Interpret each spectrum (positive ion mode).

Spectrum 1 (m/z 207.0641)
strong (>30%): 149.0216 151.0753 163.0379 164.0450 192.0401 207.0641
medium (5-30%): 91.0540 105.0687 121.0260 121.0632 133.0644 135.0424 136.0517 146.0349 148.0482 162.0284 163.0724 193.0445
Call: [M+H]+, C11H10O4, COc1cc(OC)c2ccc(=O)oc2c1, Citropten [level 2] Isomers are not excluded. Class: Coumarins and derivatives. Retention time: 5.1 min.
Fragment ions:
105.0687 C8H9+
121.0632 C8H9O+ loss of C3H2O3
133.0644 C9H9O+ loss of C2H2O3
135.0424 C8H7O2+ loss of C3H4O2
149.0216 C8H5O3+ loss of C3H6O
163.0379 C9H7O3+ loss of C2H4O
164.0450 C9H8O3+•
192.0401 C10H8O4+•
207.0641 C11H11O4+ precursor

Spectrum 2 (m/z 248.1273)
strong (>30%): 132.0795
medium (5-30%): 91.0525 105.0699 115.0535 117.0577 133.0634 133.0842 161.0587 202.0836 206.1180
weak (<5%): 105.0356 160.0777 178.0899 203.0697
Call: Likely formula C14H17NO3 ([M+H]+, ion C14H18NO3+). Retention time: 5.6 min.
Fragment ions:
91.0525 C7H7+
105.0699 C8H9+
115.0535 C9H7+
132.0795 C9H10N+
133.0634 C9H9O+
161.0587 C10H9O2+ loss of C4H9NO
202.0836 C12H12NO2+ loss of C2H6O

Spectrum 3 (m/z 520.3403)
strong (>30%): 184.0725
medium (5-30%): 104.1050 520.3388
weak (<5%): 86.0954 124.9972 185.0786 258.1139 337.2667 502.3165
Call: [M+H]+ of LPC 18:2, C26H50NO7P (rule-based lipid annotation). Retention time: 6.9 min.
Fragment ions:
104.1050 C5H14NO+
184.0725 C5H15NO4P+
520.3388 C26H51NO7P+ precursor

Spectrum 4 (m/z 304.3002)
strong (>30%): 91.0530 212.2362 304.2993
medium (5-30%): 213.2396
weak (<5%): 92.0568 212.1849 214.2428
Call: Benzododecinium, CCCCCCCCCCCC[N+](C)(C)Cc1ccccc1 or a close isomer (C21H38N, [M]+). Class: Benzene and substituted derivatives. Retention time: 6.9 min.
Fragment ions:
91.0530 C7H7+
212.2362 C14H30N+ loss of C7H8
304.2993 C21H38N+ precursor
Structure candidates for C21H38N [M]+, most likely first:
Benzododecinium, CCCCCCCCCCCC[N+](C)(C)Cc1ccccc1, p=97%
other, p=3%

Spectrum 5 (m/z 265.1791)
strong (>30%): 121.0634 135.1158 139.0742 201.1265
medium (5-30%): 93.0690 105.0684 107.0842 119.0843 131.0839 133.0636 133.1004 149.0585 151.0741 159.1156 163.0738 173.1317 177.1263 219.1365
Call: Ion formula C16H25O3+; adduct and structure open. Retention time: 7.1 min.
Fragment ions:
93.0690 C7H9+
105.0684 C8H9+
107.0842 C8H11+
119.0843 C9H11+
121.0634 C8H9O+
131.0839 C10H11+
133.0636 C9H9O+
133.1004 C10H13+
135.1158 C10H15+
139.0742 C8H11O2+
149.0585 C9H9O2+
151.0741 C9H11O2+
159.1156 C12H15+
163.0738 C10H11O2+
173.1317 C13H17+ loss of C3H8O3
177.1263 C12H17O+ loss of C4H8O2
201.1265 C14H17O+ loss of C2H8O2
219.1365 C14H19O2+ loss of C2H6O

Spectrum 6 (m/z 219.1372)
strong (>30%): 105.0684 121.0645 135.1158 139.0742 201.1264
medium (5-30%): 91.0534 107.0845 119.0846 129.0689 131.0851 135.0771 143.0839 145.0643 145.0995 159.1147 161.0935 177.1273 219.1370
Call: Ion formula C14H19O2+; adduct and structure open. Retention time: 7.1 min.
Fragment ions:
91.0534 C7H7+
105.0684 C8H9+
107.0845 C8H11+
119.0846 C9H11+
121.0645 C8H9O+ loss of C6H10O
129.0689 C10H9+ loss of C4H10O2
131.0851 C10H11+ loss of C4H8O2
135.1158 C10H15+ loss of C4H4O2
139.0742 C8H11O2+ loss of C6H8
143.0839 C11H11+ loss of C3H8O2
145.0643 C10H9O+ loss of C4H10O
145.0995 C11H13+ loss of C3H6O2
159.1147 C12H15+ loss of C2H4O2
161.0935 C11H13O+ loss of C3H6O
201.1264 C14H17O+ loss of H2O
219.1370 C14H19O2+ precursor

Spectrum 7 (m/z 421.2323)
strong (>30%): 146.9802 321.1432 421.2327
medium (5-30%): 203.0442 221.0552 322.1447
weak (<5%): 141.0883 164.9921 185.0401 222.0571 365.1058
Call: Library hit: Tri(butoxyethyl)phosphate; C18H39O7P; [M+Na]+; CCCCOCCOP(=O)(OCCOCCCC)OCCOCCCC. Regioisomers cannot be ruled out by MS2. Compound class: Organic phosphoric acids and derivatives. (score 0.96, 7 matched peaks). Retention time: 7.3 min.
Fragment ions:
141.0883 C6H14NaO2+
146.9802 C2H5NaO4P+
421.2327 C18H39NaO7P+ precursor

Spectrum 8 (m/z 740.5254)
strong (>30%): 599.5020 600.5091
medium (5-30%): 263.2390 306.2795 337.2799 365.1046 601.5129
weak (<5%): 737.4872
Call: phosphatidylethanolamine; PE 36:4; C41H74NO8P; [M+H]+. Retention time: 7.4 min.
Fragment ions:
600.5091 C35H71NO4P+

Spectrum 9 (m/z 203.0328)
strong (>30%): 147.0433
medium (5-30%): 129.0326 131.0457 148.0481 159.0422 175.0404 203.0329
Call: Likely formula C11H6O4 ([M+H]+, ion C11H7O4+). Class: Coumarins and derivatives. Retention time: 7.7 min.
Fragment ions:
129.0326 C9H5O+ loss of C2H2O3
147.0433 C9H7O2+ loss of C2O2
159.0422 C10H7O2+ loss of CO2
203.0329 C11H7O4+ precursor
Structure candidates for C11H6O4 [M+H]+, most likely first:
Xanthotoxol, O=c1ccc2cc3ccoc3c(O)c2o1, p=30%
Bergaptol, O=c1ccc2c(O)c3ccoc3cc2o1, p=8%
other, p=62%

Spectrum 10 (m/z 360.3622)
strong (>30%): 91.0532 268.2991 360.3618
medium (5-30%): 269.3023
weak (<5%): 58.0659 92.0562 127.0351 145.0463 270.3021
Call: Cetalkonium, CCCCCCCCCCCCCCCC[N+](C)(C)Cc1ccccc1 or a close isomer (C25H46N, [M]+). Class: Benzene and substituted derivatives. Retention time: 8.3 min.
Fragment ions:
91.0532 C7H7+
268.2991 C18H38N+ loss of C7H8
360.3618 C25H46N+ precursor
Structure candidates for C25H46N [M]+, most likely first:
Cetalkonium, CCCCCCCCCCCCCCCC[N+](C)(C)Cc1ccccc1, p=97%
other, p=3%

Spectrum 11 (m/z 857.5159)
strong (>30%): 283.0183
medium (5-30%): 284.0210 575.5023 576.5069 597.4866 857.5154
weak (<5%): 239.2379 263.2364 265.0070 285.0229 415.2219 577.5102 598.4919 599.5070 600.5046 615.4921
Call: Likely formula C43H79O13P ([M+Na]+, ion C43H79NaO13P+). Class: Glycerophospholipids. Retention time: 9.0 min.

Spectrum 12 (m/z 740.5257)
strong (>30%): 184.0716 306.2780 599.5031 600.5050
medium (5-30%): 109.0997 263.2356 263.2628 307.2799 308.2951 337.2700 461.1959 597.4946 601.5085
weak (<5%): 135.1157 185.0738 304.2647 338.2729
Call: Ion formula C41H75NO8P+; adduct and structure open. Class: Glycerophospholipids. Retention time: 9.1 min.
Fragment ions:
109.0997 C8H13+
135.1157 C10H15+
184.0716 C5H15NO4P+
263.2356 C18H31O+
306.2780 C20H36NO+
337.2700 C21H37O3+
597.4946 C36H70O4P+
600.5050 C35H71NO4P+

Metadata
Source given for the study: food metagenome
Acquired on: maXis
Study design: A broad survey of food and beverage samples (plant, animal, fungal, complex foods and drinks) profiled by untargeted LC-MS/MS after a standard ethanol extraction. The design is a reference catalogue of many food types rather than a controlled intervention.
Extract: ethanol-water (19:1)
Method: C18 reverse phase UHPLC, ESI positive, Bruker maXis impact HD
Material: Hard_candy
Food category: food_source_plant
Setting: solid material, frozen
Study: GFOP - Food - Beverage - Data set 1
